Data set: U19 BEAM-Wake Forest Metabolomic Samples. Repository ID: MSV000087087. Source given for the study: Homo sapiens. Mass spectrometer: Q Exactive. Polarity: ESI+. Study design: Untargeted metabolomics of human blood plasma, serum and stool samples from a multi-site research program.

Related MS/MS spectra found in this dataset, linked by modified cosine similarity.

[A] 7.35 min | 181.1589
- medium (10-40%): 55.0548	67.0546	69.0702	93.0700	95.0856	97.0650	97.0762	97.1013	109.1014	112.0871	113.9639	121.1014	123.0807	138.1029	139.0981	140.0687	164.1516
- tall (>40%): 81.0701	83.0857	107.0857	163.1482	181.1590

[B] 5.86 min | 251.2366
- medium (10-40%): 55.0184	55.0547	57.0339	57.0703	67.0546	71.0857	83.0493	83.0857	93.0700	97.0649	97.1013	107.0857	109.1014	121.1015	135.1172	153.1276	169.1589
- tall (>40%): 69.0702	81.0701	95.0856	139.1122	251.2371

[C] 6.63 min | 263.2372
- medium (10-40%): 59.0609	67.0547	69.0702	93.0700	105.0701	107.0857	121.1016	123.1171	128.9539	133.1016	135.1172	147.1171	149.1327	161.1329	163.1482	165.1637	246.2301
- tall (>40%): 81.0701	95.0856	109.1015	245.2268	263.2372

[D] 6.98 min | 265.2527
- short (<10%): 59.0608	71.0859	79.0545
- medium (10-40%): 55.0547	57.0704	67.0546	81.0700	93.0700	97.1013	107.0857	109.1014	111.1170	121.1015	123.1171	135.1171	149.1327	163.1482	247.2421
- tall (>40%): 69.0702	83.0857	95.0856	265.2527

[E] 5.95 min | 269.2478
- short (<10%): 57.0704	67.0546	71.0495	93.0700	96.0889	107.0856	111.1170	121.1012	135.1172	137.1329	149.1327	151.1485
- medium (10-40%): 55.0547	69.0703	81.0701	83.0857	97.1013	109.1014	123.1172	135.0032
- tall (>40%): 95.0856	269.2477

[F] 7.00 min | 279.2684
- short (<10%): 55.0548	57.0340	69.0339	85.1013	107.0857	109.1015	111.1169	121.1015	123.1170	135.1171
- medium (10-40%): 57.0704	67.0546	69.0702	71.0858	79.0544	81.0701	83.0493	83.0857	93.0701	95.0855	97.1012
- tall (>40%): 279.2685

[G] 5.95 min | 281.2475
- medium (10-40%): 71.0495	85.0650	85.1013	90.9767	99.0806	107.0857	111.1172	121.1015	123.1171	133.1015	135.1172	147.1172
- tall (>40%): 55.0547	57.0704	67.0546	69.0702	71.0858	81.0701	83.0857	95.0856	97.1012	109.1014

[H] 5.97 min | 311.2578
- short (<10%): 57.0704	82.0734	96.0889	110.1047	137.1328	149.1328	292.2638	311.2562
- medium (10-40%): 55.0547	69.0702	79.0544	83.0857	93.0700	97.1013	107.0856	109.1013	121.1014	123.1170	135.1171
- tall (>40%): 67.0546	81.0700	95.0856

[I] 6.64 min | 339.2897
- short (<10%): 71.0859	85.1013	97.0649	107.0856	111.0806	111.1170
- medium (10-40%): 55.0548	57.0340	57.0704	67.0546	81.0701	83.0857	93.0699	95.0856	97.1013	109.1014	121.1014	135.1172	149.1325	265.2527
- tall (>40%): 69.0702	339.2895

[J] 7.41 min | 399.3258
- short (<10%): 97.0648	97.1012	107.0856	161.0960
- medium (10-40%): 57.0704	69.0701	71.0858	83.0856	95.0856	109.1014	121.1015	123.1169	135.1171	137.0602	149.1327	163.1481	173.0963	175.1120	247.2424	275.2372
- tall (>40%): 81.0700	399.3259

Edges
I - D: 74.0369 (+C3H6O2)
D - C: 2.0155 (+H2)
J - D: 134.0730 (+C9H10O)
D - A: 84.0939 (+C6H12)
I - G: 58.0421 (+C3H6O)
I - H: 28.0318 (+C2H4)
I - F: 60.0213 (+C2H4O2)
I - E: 70.0418 (+C4H6O)
I - B: 88.0530 (+C4H8O2)

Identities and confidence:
D: FA 18:1, C18H34O2, [M+H-H2O]+ (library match). (fatty acid)
I: Composition C21H39O3+; not identified further. Likely class: Glycerolipids.
C: Composition C18H31O+; not identified further.
J: Composition C27H43O2+; not identified further. Likely class: Steroids and steroid derivatives.
A: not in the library; C12H21O+, related to D by -C6H12.
G: Composition C18H33O2+; not identified further. Likely class: Fatty Acyls.
H: Composition C19H35O3+; not identified further. Likely class: Fatty Acyls.
F: Composition C19H35O+; not identified further.
E: Composition C17H33O2+; not identified further.
B: Composition C17H31O+; not identified further.
